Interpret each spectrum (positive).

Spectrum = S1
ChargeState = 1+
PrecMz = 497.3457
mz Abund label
55.0547 22.3 C4H7+
67.0546 35.0 C5H7+
69.0702 34.6 C5H9+
79.0544 18.8 C6H7+
81.0701 100.0 C6H9+
83.0493 15.4
83.0857 20.8 C6H11+
85.0649 22.4
93.0700 42.5 C7H9+
95.0856 83.5 C7H11+
97.0649 15.4 C6H9O+
99.0805 38.1 C6H11O+
101.0599 17.7
105.0700 17.8 C8H9+
107.0857 30.6 C8H11+
109.1014 42.8 C8H13+
111.0443 22.7
111.0807 17.5 C7H11O+
119.0858 34.6 C9H11+
121.1014 36.1 C9H13+
123.1170 19.7 C9H15+
131.0859 21.8 C10H11+
133.1015 30.2 C10H13+
135.1171 29.0 C10H15+
143.0858 18.2 C11H11+
145.1015 28.8 C11H13+
147.1171 26.6 C11H15+
149.0963 17.4 C10H13O+
159.1169 23.7 C12H15+
161.1328 31.8 C12H17+
165.0911 24.1
173.1330 18.0 C13H17+
185.1331 17.7
187.1484 19.9
203.1432 16.4
221.1536 22.0
ID: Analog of Panuosterone (CC(C)C(C)(O)CC(O)C(C)(O)C1CCC2(O)C3=CC(=O)C4CC(O)C(O)CC4(C)C3CCC12C); mass difference +2.0157, +H2. Likely C28H48O7, observed as [M+H]+. The formula is firmer than the structure. tR 282 s.

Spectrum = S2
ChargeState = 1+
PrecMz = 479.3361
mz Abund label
55.0548 26.1 C4H7+
67.0546 40.7 C5H7+
69.0703 47.2 C5H9+
79.0544 23.8 C6H7+
81.0701 100.0 C6H9+
83.0857 19.9 C6H11+
85.0649 24.0 C5H9O+
91.0543 20.9 C7H7+
93.0699 51.3 C7H9+
95.0856 82.5 C7H11+
97.1012 16.7 C7H13+
99.0806 23.7 C6H11O+
105.0700 25.2 C8H9+
107.0856 46.1 C8H11+
109.1014 87.3 C8H13+
111.0442 16.7 C6H7O2+
119.0858 34.7 C9H11+
121.1014 43.8 C9H13+
123.1170 20.3 C9H15+
131.0857 29.2 C10H11+
133.1015 41.1 C10H13+
135.0806 19.3 C9H11O+
135.1170 40.0 C10H15+
137.0602 26.9 C8H9O2+
145.1014 33.2 C11H13+
147.1173 35.1 C11H15+
149.0963 21.8 C10H13O+
149.1327 18.8 C11H17+
151.0757 63.1 C9H11O2+
159.1171 22.5 C12H15+
161.1329 36.6 C12H17+
165.0913 55.6 C10H13O2+
175.1483 17.1 C13H19+
191.1071 68.5 C12H15O2+
203.0530 37.1
221.1539 19.4 C14H21O2+
ID: C28H47O6+; most likely C28H46O6 as [M+H]+. No structure assigned. (p = 0.79). tR 284 s.

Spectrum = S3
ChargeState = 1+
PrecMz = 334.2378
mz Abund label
86.0966 57.9 C5H12N+
87.0999 2.8
112.0759 1.2
123.0443 6.6 C7H7O2+
151.0755 1.2
165.0912 2.4 C10H13O2+
261.1480 1.2
334.2379 100.0 precursor
ID: C20H32NO3+; most likely C20H31NO3 as [M+H]+. No structure assigned. Class: Piperidines. (p = 0.94). tR 285 s.
Ranked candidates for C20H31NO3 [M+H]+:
- O=C(CCCCCCCCc1ccc(O)c(O)c1)N1CCCCC1 (in silico): 0.22
- other: 0.78

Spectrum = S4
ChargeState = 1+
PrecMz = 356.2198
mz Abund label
67.0546 4.7 C5H7+
81.0701 16.9 C6H9+
90.9766 10.2
91.8919 4.2
93.0700 6.7 C7H9+
95.0857 19.0 C7H11+
105.0700 6.7 C8H9+
107.0856 11.1 C8H11+
109.1014 11.4 C8H13+
119.0859 5.1 C9H11+
121.1015 9.3 C9H13+
123.1172 4.5 C9H15+
133.1015 7.8 C10H13+
135.1171 7.1 C10H15+
141.1613 3.9
145.1015 27.7 C11H13+
146.1047 3.8
147.1174 8.9 C11H15+
149.1327 13.9 C11H17+
159.1169 4.6 C12H15+
161.1326 13.6 C12H17+
165.0909 4.5 C10H13O2+
175.1483 3.9 C13H19+
181.1226 4.3 C11H17O2+
185.1335 4.1 C14H17+
199.1486 5.4 C15H19+
213.1641 5.7 C16H21+
215.1797 7.3 C16H23+
220.9352 6.8
287.9995 3.5
305.2488 4.4
309.2579 27.2
310.2608 15.2
337.2538 4.9
338.2556 4.5
356.2197 100.0 precursor
ID: The ion is C20H31NNaO3+. Another ion of the same compound would help confirm this. (p = 0.93). tR 285 s.

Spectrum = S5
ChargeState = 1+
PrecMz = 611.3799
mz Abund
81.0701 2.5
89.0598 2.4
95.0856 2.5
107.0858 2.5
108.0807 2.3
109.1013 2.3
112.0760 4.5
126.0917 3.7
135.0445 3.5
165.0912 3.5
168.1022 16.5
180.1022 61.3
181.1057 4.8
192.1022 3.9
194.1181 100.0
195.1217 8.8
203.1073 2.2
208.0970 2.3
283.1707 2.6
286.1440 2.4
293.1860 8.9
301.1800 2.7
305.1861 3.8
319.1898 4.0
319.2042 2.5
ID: Unassigned. tR 287 s.

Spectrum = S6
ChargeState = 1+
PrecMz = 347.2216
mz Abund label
55.0547 9.0 C4H7+
67.0547 13.5 C5H7+
69.0702 13.5 C5H9+
80.0497 13.8
81.0701 20.0 C6H9+
83.0856 7.8 C6H11+
93.0699 20.1 C7H9+
95.0856 31.1 C7H11+
97.0650 8.6 C6H9O+
105.0700 16.1 C8H9+
107.0857 16.4 C8H11+
109.1013 14.9 C8H13+
119.0860 8.8 C9H11+
121.1014 13.9 C9H13+
123.0554 10.1
123.1170 9.4 C9H15+
133.1015 11.1 C10H13+
135.0806 9.4 C9H11O+
135.1170 10.1 C10H15+
137.0962 7.8 C9H13O+
147.1170 12.1 C11H15+
149.0962 10.7 C10H13O+
149.1324 11.0 C11H17+
151.0754 30.1 C9H11O2+
159.1170 10.4 C12H15+
165.0912 100.0 C10H13O2+
175.1120 11.7 C12H15O+
177.0912 14.5 C11H13O2+
177.1277 13.8 C12H17O+
191.1072 18.4 C12H15O2+
203.1071 40.1 C13H15O2+
205.1226 18.5 C13H17O2+
217.1224 9.7 C14H17O2+
311.2005 17.1 C21H27O2+ (2 H2O lost)
329.2111 20.6 C21H29O3+ (H2O lost)
347.2218 12.5 precursor
ID: C21H31O4+; most likely C21H30O4 as [M+H]+. No structure assigned. (p = 0.92). tR 288 s.
Ranked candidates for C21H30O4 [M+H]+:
- Cc1c(C)c2c(c(C)c1O)C=CC(C)(CCCC(C)CCC(=O)O)O2 (in silico): 0.13
- other: 0.87

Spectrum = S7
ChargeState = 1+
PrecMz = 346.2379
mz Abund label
57.0703 11.8 C4H9+
67.0546 10.4 C5H7+
69.0703 7.1 C5H9+
74.0967 12.7 C4H12N+
79.0545 7.7 C6H7+
81.0701 16.3 C6H9+
85.0648 5.5 C5H9O+
90.9767 7.3
93.0699 7.8 C7H9+
95.0856 12.8 C7H11+
97.0649 4.7 C6H9O+
105.0702 4.4 C8H9+
107.0493 7.2 C7H7O+
107.0856 7.5 C8H11+
109.1015 14.8 C8H13+
121.1015 8.2 C9H13+
123.0443 79.1 C7H7O2+
123.1171 5.7 C9H15+
124.0477 4.9
131.0496 4.5 C9H7O+
133.1017 6.6 C10H13+
135.1171 9.2 C10H15+
147.1172 5.2 C11H15+
149.0601 19.6 C9H9O2+
151.0756 14.6 C9H11O2+
159.1168 4.5 C12H15+
161.0597 5.4 C10H9O2+
163.0756 15.7 C10H11O2+
165.0913 15.4 C10H13O2+
175.0756 8.9 C11H11O2+
177.0915 7.7 C11H13O2+
189.0912 6.6 C12H13O2+
203.1071 7.5 C13H15O2+
273.1485 5.5 C17H21O3+ (C4H11N lost)
329.2118 4.8 C21H29O3+ (NH3 lost)
346.2381 100.0 precursor
ID: The ion is C21H32NO3+. (p = 0.98). tR 292 s.

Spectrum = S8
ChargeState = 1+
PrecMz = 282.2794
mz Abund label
55.0548 8.9 C4H7+
56.0500 8.7 C3H6N+
57.0704 10.3 C4H9+
67.0546 11.0 C5H7+
69.0703 21.5 C5H9+
71.0860 4.5 C5H11+
73.0287 3.5
81.0680 3.3
81.0701 18.4 C6H9+
83.0857 19.2 C6H11+
85.1012 5.0 C6H13+
89.0598 5.5
93.0701 7.1 C7H9+
95.0857 15.4 C7H11+
96.0889 3.3
97.0650 4.7 C6H9O+
97.1013 14.8 C7H13+
107.0857 10.2 C8H11+
109.1014 10.3 C8H13+
111.0807 3.6 C7H11O+
119.0856 5.2 C9H11+
121.1015 9.4 C9H13+
123.1170 10.1 C9H15+
133.0863 4.5
133.1016 5.3 C10H13+
135.0806 3.5
135.1172 3.6 C10H15+
147.1171 7.2 C11H15+
149.1328 5.8 C11H17+
164.8143 3.3
219.1157 3.9
245.2263 3.5
252.2687 13.6 C17H34N+ (CH2O lost)
264.2686 11.7 C18H34N+ (H2O lost)
272.3295 3.4
282.2794 100.0 precursor
ID: The ion is C18H36NO+. (p = 1.00). tR 293 s.

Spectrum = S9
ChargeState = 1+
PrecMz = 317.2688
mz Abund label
55.0548 31.3 C4H7+
57.0704 35.8 C4H9+
67.0546 23.4 C5H7+
69.0702 87.4 C5H9+
71.0859 19.0 C5H11+
81.0701 54.6 C6H9+
83.0857 90.6 C6H11+
93.0700 17.0 C7H9+
95.0856 50.3 C7H11+
97.0650 11.4 C6H9O+
97.1013 100.0 C7H13+
105.0701 15.7 C8H9+
107.0858 21.6 C8H11+
109.1014 38.1 C8H13+
111.1170 52.5 C8H15+
119.0857 21.9 C9H11+
121.1015 21.8 C9H13+
123.1171 29.2 C9H15+
125.1329 14.7 C9H17+
133.1016 36.0 C10H13+
135.1172 19.7 C10H15+
137.0964 16.6 C9H13O+
147.1171 27.0 C11H15+
149.1327 26.9 C11H17+
151.1120 21.4 C10H15O+
161.1326 25.0 C12H17+
163.1483 14.3 C12H19+
165.1275 17.0 C11H17O+
167.1432 11.1 C11H19O+
175.1484 17.4
179.1433 17.4
187.1332 11.3 C10H19O3+
189.1640 14.3
193.1594 11.8
245.2266 56.6 C18H29+ (H8O4 lost)
263.2374 43.4 C18H31O+ (3 H2O lost)
ID: C18H37O4+; most likely C18H36O4 as [M+H]+. No structure assigned. Class: Fatty Acyls. (p = 0.97). tR 293 s.

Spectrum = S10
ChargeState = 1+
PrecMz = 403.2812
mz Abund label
60.0449 12.9 C2H6NO+
67.0546 6.1 C5H7+
69.0703 9.0 C5H9+
81.0700 10.8 C6H9+
83.0857 9.3 C6H11+
91.8912 6.7
93.0700 9.5 C7H9+
95.0855 16.4 C7H11+
97.1014 5.6 C7H13+
99.0807 5.5 C6H11O+
106.0501 54.5 C3H8NO3+
107.0857 8.7 C8H11+
109.1016 17.3 C8H13+
116.0343 13.0 C4H6NO3+
119.0859 12.1 C9H11+
121.1015 11.4 C9H13+
123.1169 5.7 C9H15+
133.1016 8.4 C10H13+
135.1171 9.7 C10H15+
145.0611 100.0 C5H9N2O3+
145.1015 7.4 C11H13+
145.1341 5.9 C7H17N2O+
147.1173 11.9 C11H15+
149.1328 6.7 C11H17+
151.0757 5.6 C9H11O2+
159.1173 5.6 C12H15+
161.1326 16.3 C12H17+
177.0915 5.6 C11H13O2+
201.1642 5.4 C15H21+
223.2059 20.3 C15H27O+
252.2324 15.3 C16H30NO+
298.2375 28.9 C17H32NO3+
357.2788 6.5
367.2615 11.2
385.2705 24.9 C20H37N2O5+ (H2O lost)
386.2727 5.9
ID: C20H39N2O6+; most likely C20H38N2O6 as [M+H]+. No structure assigned. Class: Carboxylic acids and derivatives. (p = 0.98). tR 294 s.
Ranked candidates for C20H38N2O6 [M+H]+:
- CCCCCCCCCCCCC(O)CC(=O)NCC(=O)NC(CO)C(=O)O (in silico): 0.06
- CC(C)CCCCCCCCCC(O)CC(=O)NCC(=O)NC(CO)C(=O)O (in silico): 0.05
- other: 0.89

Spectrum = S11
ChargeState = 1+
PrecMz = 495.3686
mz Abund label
55.0547 4.1 C4H7+
67.0546 5.2 C5H7+
69.0702 7.1 C5H9+
79.0544 4.2 C6H7+
81.0701 29.5 C6H9+
83.0857 5.3 C6H11+
93.0700 10.4 C7H9+
95.0857 18.2 C7H11+
99.0806 12.6 C6H11O+
105.0700 4.4 C8H9+
107.0858 8.3 C8H11+
109.1014 16.2 C8H13+
119.0858 5.4 C9H11+
121.1015 8.9 C9H13+
123.1171 9.9 C9H15+
127.1121 4.4 C8H15O+
133.1016 5.4 C10H13+
135.1172 9.2 C10H15+
145.1016 6.0 C11H13+
147.1172 4.6 C11H15+
149.0965 5.9 C10H13O+
149.1327 7.3 C11H17+
151.0757 15.2 C9H11O2+
161.1327 4.6 C12H17+
163.1119 4.7 C11H15O+
165.0913 100.0 C10H13O2+
166.0944 9.9
175.1119 5.1 C12H15O+
177.0915 8.4 C11H13O2+
191.1071 47.6 C12H15O2+
203.1073 6.3 C13H15O2+
205.1228 17.0 C13H17O2+
217.1226 4.2 C14H17O2+
219.1379 4.2 C14H19O2+
231.1386 4.4 C15H19O2+
443.3167 4.4 C28H43O4+ (CH8O2 lost)
ID: C29H51O6+; most likely C29H50O6 as [M+H]+. No structure assigned. Class: Prenol lipids. (p = 0.91). tR 295 s.

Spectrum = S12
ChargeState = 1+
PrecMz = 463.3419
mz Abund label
55.0547 5.4 C4H7+
67.0547 4.8 C5H7+
69.0702 16.9 C5H9+
81.0701 8.3 C6H9+
83.0857 9.7 C6H11+
95.0856 9.4 C7H11+
97.1013 6.9 C7H13+
107.0856 4.3 C8H11+
109.1014 7.0 C8H13+
119.0858 4.0
121.1014 4.1 C9H13+
123.1171 3.6
133.1015 5.5 C10H13+
145.1015 3.6
151.0756 15.8 C9H11O2+
165.0916 4.7 C10H13O2+
177.0915 4.1 C11H13O2+
191.1072 8.6 C12H15O2+
195.0657 10.6 C10H11O4+
195.0924 4.8
205.1225 5.0 C13H17O2+
209.0812 10.2 C11H13O4+
223.0966 14.5 C12H15O4+
237.1124 12.8 C13H17O4+
249.1124 5.7 C14H17O4+
251.1282 6.4 C14H19O4+
260.2009 4.4
265.1438 4.1 C15H21O4+
277.1415 14.2
293.1748 3.5
307.1909 4.7 C18H27O4+
319.1909 3.8
445.3316 100.0 C28H45O4+ (H2O lost)
446.3347 27.9
447.3376 3.6
463.3407 8.5 precursor
ID: Ion formula probably C28H47O5+. (p = 0.77). tR 296 s.

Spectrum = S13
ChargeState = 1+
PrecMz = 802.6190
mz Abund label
81.0701 3.2
95.0857 2.2
121.1016 2.4
135.1172 4.3 C10H15+
147.1170 2.7
149.1328 2.9
161.1327 3.6
175.1485 3.1
181.1228 2.3
189.1645 2.8
195.1386 4.7 C12H19O2+
215.1796 6.0 C16H23+
221.1541 2.8
229.1954 2.9
243.2112 3.3
247.1694 3.3
275.2011 2.4
321.2578 4.1 C24H33+
339.2685 11.0 C24H35O+
340.2720 3.6
357.2791 100.0 C24H37O2+
358.2823 26.7
375.2897 8.9 C24H39O3+
410.3269 4.5 C24H44NO4+
ID: The ion is C48H84NO8+. Another ion of the same compound would help confirm this. (p = 0.95). tR 298 s.

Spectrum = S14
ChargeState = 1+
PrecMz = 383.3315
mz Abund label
67.0546 13.3 C5H7+
69.0702 47.1 C5H9+
81.0701 72.5 C6H9+
83.0857 17.0 C6H11+
93.0699 24.1 C7H9+
95.0857 57.5 C7H11+
103.0755 13.8
105.0701 16.3 C8H9+
107.0856 32.2 C8H11+
109.1014 68.0 C8H13+
111.1171 11.7 C8H15+
119.0859 11.6 C9H11+
121.1016 34.8 C9H13+
123.1170 16.2 C9H15+
131.0862 20.0 C10H11+
133.1017 32.8 C10H13+
135.1171 21.2 C10H15+
137.1328 10.9 C10H17+
145.1015 39.6 C11H13+
147.1171 30.3 C11H15+
149.1327 17.8 C11H17+
157.1012 26.5 C12H13+
159.1170 28.3 C12H15+
161.1328 26.3 C12H17+
173.1328 20.5 C13H17+
187.1485 21.4 C14H19+
199.1487 16.0 C15H19+
213.1641 20.5 C16H21+
215.1796 13.9 C16H23+
227.1794 15.0 C17H23+
253.1950 19.1 C19H25+
255.2112 14.0 C19H27+
281.2268 18.3 C21H29+
365.3201 100.0 C27H41+ (H2O lost)
366.3235 34.2
383.3310 46.5 precursor
ID: The ion is C27H43O+. Class: Steroids and steroid derivatives. (p = 1.00). tR 301 s.

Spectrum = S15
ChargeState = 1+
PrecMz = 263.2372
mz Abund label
67.0546 8.3 C5H7+
69.0702 5.1 C5H9+
81.0701 16.7 C6H9+
82.8715 5.1
85.0649 8.0 C5H9O+
91.0541 4.9 C7H7+
91.8907 10.5
95.0857 10.7 C7H11+
107.0855 7.5 C8H11+
109.1012 8.5 C8H13+
121.1013 4.9 C9H13+
123.0808 4.7 C8H11O+
135.1169 5.9 C10H15+
137.0968 6.1 C9H13O+
149.0964 100.0 C10H13O+
150.0997 16.1
180.7795 5.8
182.8600 5.6
263.2379 11.5 precursor
ID: The ion is C18H31O+. Class: Prenol lipids. (p = 1.00). tR 303 s.

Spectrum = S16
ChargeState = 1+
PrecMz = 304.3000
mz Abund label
55.0547 2.1 C4H7+
57.0703 1.7
58.0656 15.3 C3H8N+
67.0545 2.3 C5H7+
69.0703 1.6
79.0545 1.6
81.0701 4.5 C6H9+
83.0857 1.8
90.9768 21.6
91.0543 46.5 C7H7+
91.8908 1.8
92.0577 3.4
95.0856 3.3 C7H11+
97.1013 2.0 C7H13+
107.0353 1.4
107.0857 1.6
109.1013 5.2 C8H13+
119.0859 1.7
121.1015 2.8 C9H13+
126.0915 2.3
131.0861 1.3
133.1016 1.9 C10H13+
135.1168 1.9 C10H15+
138.0918 1.4
149.1321 1.8
150.9320 1.3
180.1023 31.2
181.1059 2.2
189.1274 1.6
191.7946 1.5
192.9002 1.4
199.1697 3.0
212.2375 30.7 C14H30N+ (C7H8 lost)
213.2408 2.2
263.9800 1.5
304.3000 100.0 precursor
ID: Benzododecinium, CCCCCCCCCCCC[N+](C)(C)Cc1ccccc1 or a close isomer (C21H38N, [M]+). Class: Benzene and substituted derivatives. (p = 0.93). tR 304 s.
Ranked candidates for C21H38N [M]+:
- Benzododecinium, CCCCCCCCCCCC[N+](C)(C)Cc1ccccc1: 0.93
- other: 0.07

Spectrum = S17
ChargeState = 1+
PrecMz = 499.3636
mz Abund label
55.0547 25.1 C4H7+
57.0704 13.2 C4H9+
67.0546 25.4 C5H7+
69.0702 31.9 C5H9+
71.0859 15.7 C5H11+
79.0545 19.9 C6H7+
81.0701 90.9 C6H9+
83.0858 30.8 C6H11+
85.0650 21.5 C5H9O+
93.0700 34.0 C7H9+
95.0857 100.0 C7H11+
97.0649 16.8 C6H9O+
97.1013 20.2 C7H13+
99.0806 38.1 C6H11O+
105.0701 22.1 C8H9+
107.0857 30.7 C8H11+
109.1015 29.2 C8H13+
111.0443 14.2 C6H7O2+
111.0807 14.0 C7H11O+
119.0858 23.0 C9H11+
121.1015 27.5 C9H13+
123.0806 15.0 C8H11O+
123.1172 17.7 C9H15+
131.0860 16.2 C10H11+
133.1016 24.9 C10H13+
135.0808 23.3 C9H11O+
135.1171 26.1 C10H15+
147.1173 18.4 C11H15+
149.0964 15.3 C10H13O+
159.1168 27.8 C12H15+
161.1327 14.0 C12H17+
183.1175 13.4 C14H15+
185.1330 16.7 C14H17+
219.1380 15.0 C14H19O2+
237.1486 40.3 C14H21O3+
445.3312 22.0 C28H45O4+ (3 H2O lost)
ID: Formula only (level 4): C28H50O7, [M+H]+. tR 308 s.

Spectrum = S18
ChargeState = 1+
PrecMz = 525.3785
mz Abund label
55.0548 16.6 C4H7+
67.0546 41.9 C5H7+
69.0703 30.9 C5H9+
79.0545 26.3 C6H7+
81.0701 82.7 C6H9+
83.0858 28.1 C6H11+
85.0650 19.9 C5H9O+
93.0700 38.5 C7H9+
95.0856 100.0 C7H11+
97.1012 17.8 C7H13+
99.0805 22.4 C6H11O+
101.0598 18.0 C5H9O2+
105.0701 17.6 C8H9+
107.0857 27.8 C8H11+
109.1014 44.7 C8H13+
111.0442 31.1 C6H7O2+
113.0963 16.9 C7H13O+
119.0857 17.8 C9H11+
121.1015 29.7 C9H13+
123.1172 27.7 C9H15+
131.0859 19.2 C10H11+
133.1017 30.7 C10H13+
135.1173 33.5 C10H15+
145.1017 23.8 C11H13+
147.1171 19.6 C11H15+
149.0964 15.4 C10H13O+
149.1328 18.4 C11H17+
159.1173 23.6 C12H15+
161.1327 16.7 C12H17+
165.0914 64.6 C10H13O2+
175.1122 13.7 C12H15O+
185.1328 14.2 C14H17+
187.1486 19.5 C14H19+
245.0482 25.2
247.1697 15.0 C16H23O2+
249.1852 17.6 C16H25O2+
ID: Ion formula probably C30H53O7+. (p = 0.74). tR 309 s.
Ranked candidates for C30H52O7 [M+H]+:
- Cubensic acid, CCC(C)CC(C=C(C)C(O)C(C)C=CC(O)C(C)C=CC(O)C(C)C=C(C)C(O)C(C)C(=O)O)CO: 0.10
- other: 0.90

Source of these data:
Organism: Homo sapiens
MS platform: Q Exactive
Preparation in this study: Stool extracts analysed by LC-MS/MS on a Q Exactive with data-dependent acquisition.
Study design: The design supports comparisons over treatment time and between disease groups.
Clinical group: inflammatory bowel disease
Material: feces
Time: week 3
Dataset: Untargeted Metabolomics Samples UCSD
